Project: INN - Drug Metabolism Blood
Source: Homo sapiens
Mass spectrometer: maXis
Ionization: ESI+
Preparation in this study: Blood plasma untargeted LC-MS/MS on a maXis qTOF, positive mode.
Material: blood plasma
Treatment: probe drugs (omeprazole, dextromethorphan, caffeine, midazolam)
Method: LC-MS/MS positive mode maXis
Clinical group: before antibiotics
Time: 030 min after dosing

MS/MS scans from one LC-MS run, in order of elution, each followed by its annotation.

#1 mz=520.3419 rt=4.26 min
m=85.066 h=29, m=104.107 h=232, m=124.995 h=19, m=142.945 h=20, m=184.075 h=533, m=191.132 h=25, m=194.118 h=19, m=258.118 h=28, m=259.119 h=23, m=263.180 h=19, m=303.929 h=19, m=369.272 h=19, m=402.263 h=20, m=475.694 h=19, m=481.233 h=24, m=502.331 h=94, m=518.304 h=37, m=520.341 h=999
lysophosphatidylcholine; LPC 18:2; C26H50NO7P; [M+H]+. Double-bond position and branching are not determined.
Fragment ions: 520.341 C26H51NO7P+ precursor; 502.331 C26H49NO6P+ (H2O lost); 104.107 C5H14NO+; 85.066 C5H9O+

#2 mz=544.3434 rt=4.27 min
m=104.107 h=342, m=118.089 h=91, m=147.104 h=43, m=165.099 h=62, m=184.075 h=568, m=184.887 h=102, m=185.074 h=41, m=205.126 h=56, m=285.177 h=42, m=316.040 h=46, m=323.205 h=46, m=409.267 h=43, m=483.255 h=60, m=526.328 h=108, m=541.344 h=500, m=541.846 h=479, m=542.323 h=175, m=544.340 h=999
Fragments are those of a lysophosphatidylcholine. Mass fits LPC 20:4, C28H50NO7P, as [M+H]+. Double-bond position and branching are not determined.
Fragment ions: 544.340 C28H51NO7P+ precursor; 526.328 C28H49NO6P+ (H2O lost); 104.107 C5H14NO+

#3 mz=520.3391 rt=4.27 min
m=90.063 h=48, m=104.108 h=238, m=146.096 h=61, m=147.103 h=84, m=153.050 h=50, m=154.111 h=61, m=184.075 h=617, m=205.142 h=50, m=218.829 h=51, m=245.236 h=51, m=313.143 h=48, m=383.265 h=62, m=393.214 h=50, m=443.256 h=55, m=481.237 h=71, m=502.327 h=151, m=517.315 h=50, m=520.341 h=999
Lipid: LPC 18:2 (C26H50NO7P, [M+H]+). Double-bond position and branching are not determined.
Fragment ions: 520.341 C26H51NO7P+ precursor; 502.327 C26H49NO6P+ (H2O lost); 443.256 C23H40O6P+ (C3H11NO lost); 313.143 C12H26O7P+; 205.142 C10H21O4+; 147.103 C7H15O3+; 146.096 C10H12N+; 104.108 C5H14NO+

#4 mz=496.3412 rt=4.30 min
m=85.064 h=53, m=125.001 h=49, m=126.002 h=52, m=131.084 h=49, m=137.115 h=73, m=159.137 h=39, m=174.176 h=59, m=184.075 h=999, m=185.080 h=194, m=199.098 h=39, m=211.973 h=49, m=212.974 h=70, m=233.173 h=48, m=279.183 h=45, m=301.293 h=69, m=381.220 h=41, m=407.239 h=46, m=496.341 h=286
Composition C24H51NO7P+; not identified further. Confidence 0.94.
Fragment ions: 496.341 C24H51NO7P+ precursor; 233.173 C12H25O4+; 131.084 C10H11+; 125.001 C2H6O4P+; 85.064 C5H9O+

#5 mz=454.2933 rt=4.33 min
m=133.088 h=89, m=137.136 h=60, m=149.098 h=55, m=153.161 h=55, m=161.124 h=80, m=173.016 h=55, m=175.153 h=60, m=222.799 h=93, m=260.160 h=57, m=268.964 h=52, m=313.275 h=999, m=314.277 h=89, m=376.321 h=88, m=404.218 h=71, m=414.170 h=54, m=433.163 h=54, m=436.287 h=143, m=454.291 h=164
[M+H]+ of LPE 16:0, C21H44NO7P (rule-based lipid annotation). The spectrum gives chain length, not branching or attachment site.
Fragment ions: 454.291 C21H45NO7P+ precursor; 436.287 C21H43NO6P+ (H2O lost); 313.275 C19H37O3+; 149.098 C10H13O+

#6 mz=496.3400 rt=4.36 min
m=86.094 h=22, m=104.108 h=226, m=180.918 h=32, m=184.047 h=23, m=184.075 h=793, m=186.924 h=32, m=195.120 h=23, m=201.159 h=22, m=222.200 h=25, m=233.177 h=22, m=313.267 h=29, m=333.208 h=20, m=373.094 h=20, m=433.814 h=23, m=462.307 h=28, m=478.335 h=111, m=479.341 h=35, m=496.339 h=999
lysophosphatidylcholine; LPC 16:0; C24H50NO7P; [M+H]+. The spectrum gives chain length, not branching or attachment site.
Fragment ions: 496.339 C24H51NO7P+ precursor; 478.335 C24H49NO6P+ (H2O lost); 104.108 C5H14NO+

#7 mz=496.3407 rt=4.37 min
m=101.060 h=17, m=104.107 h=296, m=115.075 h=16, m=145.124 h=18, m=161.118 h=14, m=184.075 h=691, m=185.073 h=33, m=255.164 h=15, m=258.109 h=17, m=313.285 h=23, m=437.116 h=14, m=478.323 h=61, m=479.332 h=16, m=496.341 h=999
LPC 16:0, C24H50NO7P, [M+H]+; lysophosphatidylcholine by its class-specific fragments. The spectrum gives chain length, not branching or attachment site.
Fragment ions: 496.341 C24H51NO7P+ precursor; 104.107 C5H14NO+

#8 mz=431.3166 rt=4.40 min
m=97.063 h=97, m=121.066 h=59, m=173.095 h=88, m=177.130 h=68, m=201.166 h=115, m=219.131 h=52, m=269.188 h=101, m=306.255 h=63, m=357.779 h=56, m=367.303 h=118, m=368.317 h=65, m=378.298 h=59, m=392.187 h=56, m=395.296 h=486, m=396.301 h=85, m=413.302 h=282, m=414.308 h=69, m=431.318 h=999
Composition C27H43O4+; not identified further. Confidence 0.95.
Fragment ions: 431.318 C27H43O4+ precursor; 413.302 C27H41O3+ (H2O lost); 395.296 C27H39O2+ (2 H2O lost); 367.303 C26H39O+ (CH2O2 + H2O lost); 269.188 C19H25O+; 201.166 C15H21+; 173.095 C12H13O+; 121.066 C8H9O+; 97.063 C6H9O+

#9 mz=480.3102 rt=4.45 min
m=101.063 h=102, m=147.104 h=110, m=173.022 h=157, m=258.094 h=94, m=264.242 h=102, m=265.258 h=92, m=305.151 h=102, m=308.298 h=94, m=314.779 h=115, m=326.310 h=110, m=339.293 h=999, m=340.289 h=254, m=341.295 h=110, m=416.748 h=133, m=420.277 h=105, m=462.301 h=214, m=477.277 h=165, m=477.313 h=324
Fragments are those of a lysophosphatidylethanolamine. Mass fits LPE 18:1, C23H46NO7P, as [M+H]+. The chain is known only by its carbons and double bonds.
Fragment ions: 462.301 C23H45NO6P+ (H2O lost); 339.293 C21H39O3+; 308.298 C20H38NO+; 305.151 C14H26O5P+

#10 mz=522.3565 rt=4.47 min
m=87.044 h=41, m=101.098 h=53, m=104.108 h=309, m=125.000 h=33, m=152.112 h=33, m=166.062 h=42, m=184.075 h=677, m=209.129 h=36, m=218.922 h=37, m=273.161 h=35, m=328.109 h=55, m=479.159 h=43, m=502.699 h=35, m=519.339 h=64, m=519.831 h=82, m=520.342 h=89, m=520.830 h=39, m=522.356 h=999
Fragments are those of a lysophosphatidylcholine. Mass fits LPC 18:1, C26H52NO7P, as [M+H]+. Double-bond position and branching are not determined.
Fragment ions: 522.356 C26H53NO7P+ precursor; 209.129 C9H22O3P+; 166.062 C5H13NO3P+; 125.000 C2H6O4P+; 104.108 C5H14NO+; 87.044 C4H7O2+

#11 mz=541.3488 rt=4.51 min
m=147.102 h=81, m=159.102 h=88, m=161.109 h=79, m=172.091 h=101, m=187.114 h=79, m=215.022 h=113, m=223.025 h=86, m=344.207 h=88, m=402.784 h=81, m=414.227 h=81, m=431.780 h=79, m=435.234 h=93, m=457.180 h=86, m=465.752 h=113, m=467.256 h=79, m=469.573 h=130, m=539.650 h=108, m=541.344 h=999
No annotation.

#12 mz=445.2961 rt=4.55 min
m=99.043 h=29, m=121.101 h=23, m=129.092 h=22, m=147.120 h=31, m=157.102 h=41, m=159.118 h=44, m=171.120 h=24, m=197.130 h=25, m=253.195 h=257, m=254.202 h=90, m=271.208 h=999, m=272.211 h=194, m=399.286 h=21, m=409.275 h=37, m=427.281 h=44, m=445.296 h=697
Ion C27H41O5+, likely [M+H]+ of C27H40O5; structure open. Class: Steroids and steroid derivatives. Confidence 0.96.
Fragment ions: 445.296 C27H41O5+ precursor; 427.281 C27H39O4+ (H2O lost); 271.208 C19H27O+; 253.195 C19H25+; 159.118 C12H15+; 157.102 C12H13+

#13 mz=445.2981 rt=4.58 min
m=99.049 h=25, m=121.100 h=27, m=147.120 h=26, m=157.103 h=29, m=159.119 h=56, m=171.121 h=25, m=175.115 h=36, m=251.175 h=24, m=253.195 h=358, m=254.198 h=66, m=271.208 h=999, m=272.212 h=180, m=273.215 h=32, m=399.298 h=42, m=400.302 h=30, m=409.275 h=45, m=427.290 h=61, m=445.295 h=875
Ion C27H41O5+, likely [M+H]+ of C27H40O5; structure open. Confidence 0.95.
Fragment ions: 445.295 C27H41O5+ precursor; 409.275 C27H37O3+ (2 H2O lost); 271.208 C19H27O+; 253.195 C19H25+; 159.119 C12H15+

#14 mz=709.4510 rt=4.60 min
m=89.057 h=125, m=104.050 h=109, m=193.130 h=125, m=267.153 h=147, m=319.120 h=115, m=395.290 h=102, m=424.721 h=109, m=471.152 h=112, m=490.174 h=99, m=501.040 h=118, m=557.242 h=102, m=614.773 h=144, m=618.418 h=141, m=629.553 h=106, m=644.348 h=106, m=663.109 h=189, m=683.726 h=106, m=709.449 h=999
Unassigned.

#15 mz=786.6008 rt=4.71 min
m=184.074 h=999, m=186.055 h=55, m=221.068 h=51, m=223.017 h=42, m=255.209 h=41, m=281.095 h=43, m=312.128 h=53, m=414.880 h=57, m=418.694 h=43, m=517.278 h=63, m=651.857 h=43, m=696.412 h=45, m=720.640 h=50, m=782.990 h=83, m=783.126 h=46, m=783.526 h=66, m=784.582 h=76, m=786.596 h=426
Lipid: PC 36:2 (C44H84NO8P, [M+H]+). Only the total of carbons and double bonds is known.
Fragment ions: 786.596 C44H85NO8P+ precursor; 255.209 C19H27+

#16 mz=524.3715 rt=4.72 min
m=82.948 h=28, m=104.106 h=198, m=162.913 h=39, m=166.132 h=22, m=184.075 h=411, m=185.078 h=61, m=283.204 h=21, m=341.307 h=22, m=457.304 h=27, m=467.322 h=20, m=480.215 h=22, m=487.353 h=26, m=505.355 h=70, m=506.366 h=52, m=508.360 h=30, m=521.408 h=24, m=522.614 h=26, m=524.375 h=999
LPC 18:0, C26H54NO7P, [M+H]+; lysophosphatidylcholine by its class-specific fragments.
Fragment ions: 524.375 C26H55NO7P+ precursor; 506.366 C26H53NO6P+ (H2O lost); 457.304 C25H46O5P+ (CH9NO2 lost); 341.307 C21H41O3+; 104.106 C5H14NO+

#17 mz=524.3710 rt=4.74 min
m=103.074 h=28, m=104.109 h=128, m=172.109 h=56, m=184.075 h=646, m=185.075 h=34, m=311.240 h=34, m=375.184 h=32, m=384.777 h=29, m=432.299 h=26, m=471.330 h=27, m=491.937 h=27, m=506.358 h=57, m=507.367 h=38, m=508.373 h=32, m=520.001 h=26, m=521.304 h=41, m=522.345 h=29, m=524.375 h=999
Composition C26H55NO7P+; not identified further. Confidence 0.99.
Fragment ions: 524.375 C26H55NO7P+ precursor; 506.358 C26H53NO6P+ (H2O lost); 104.109 C5H14NO+; 103.074 C5H11O2+

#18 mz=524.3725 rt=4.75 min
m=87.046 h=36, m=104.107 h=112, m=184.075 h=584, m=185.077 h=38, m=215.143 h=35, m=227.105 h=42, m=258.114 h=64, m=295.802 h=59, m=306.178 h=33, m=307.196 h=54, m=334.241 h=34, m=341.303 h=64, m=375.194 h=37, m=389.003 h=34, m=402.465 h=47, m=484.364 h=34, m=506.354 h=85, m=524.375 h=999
Lipid: LPC 18:0 (C26H54NO7P, [M+H]+).
Fragment ions: 524.375 C26H55NO7P+ precursor; 341.303 C21H41O3+; 215.143 C15H19O+; 104.107 C5H14NO+

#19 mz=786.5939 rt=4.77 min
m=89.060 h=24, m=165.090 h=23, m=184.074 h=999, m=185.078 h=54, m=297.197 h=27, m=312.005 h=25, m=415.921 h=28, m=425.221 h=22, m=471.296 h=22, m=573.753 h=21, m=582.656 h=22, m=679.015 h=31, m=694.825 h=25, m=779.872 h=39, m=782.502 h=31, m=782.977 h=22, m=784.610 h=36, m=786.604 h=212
Composition C44H85NO8P+; not identified further. Class: Glycerophospholipids. Confidence 0.95.

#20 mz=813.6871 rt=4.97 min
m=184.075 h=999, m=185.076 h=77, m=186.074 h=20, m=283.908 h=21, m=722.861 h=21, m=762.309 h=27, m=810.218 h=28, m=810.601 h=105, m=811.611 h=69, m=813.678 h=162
Lipid: SM 42:2;O2 (C47H93N2O6P, [M+H]+).

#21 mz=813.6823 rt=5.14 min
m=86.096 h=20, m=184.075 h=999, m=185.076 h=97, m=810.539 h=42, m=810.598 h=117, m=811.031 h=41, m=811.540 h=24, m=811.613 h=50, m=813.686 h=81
[M+H]+ of SM 42:2;O2, C47H93N2O6P (rule-based lipid annotation).

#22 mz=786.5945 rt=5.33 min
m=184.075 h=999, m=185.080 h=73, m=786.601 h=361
Composition C44H85NO8P+; not identified further. Confidence 1.00.

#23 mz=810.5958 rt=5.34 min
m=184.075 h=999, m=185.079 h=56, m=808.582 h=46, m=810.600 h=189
Ion C46H85NO8P+, likely [M+H]+ of C46H84NO8P; structure open. Confidence 0.97.

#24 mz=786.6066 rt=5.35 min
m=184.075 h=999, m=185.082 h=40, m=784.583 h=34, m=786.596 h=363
Composition C44H85NO8P+; not identified further. Confidence 1.00.
Fragment ions: 786.596 C44H85NO8P+ precursor; 185.082 C9H13O4+

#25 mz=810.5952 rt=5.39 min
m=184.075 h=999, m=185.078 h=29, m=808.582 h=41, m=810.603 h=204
Ion C46H85NO8P+, likely [M+H]+ of C46H84NO8P; structure open. Confidence 0.92.

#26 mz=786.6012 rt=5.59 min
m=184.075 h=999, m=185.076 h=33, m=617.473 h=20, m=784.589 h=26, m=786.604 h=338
[M+H]+ of PC 36:2, C44H84NO8P (rule-based lipid annotation). Sum composition; the individual chains are not resolved.

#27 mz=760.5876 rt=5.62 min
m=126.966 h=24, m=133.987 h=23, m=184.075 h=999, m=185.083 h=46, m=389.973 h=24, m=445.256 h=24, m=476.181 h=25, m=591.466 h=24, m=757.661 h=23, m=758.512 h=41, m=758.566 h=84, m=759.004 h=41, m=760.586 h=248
Lipid: PC 34:1 (C42H82NO8P, [M+H]+). Only the total of carbons and double bonds is known.

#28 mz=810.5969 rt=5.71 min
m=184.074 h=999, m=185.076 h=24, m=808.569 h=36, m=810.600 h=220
Lipid: PC 38:4 (C46H84NO8P, [M+H]+). Sum composition; the individual chains are not resolved.

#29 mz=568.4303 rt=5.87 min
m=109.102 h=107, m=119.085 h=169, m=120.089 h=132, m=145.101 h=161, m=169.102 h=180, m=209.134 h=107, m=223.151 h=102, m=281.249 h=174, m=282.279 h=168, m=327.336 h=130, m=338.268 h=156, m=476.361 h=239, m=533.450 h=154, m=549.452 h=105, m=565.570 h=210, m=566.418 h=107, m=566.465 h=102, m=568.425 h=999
No confident match or formula.
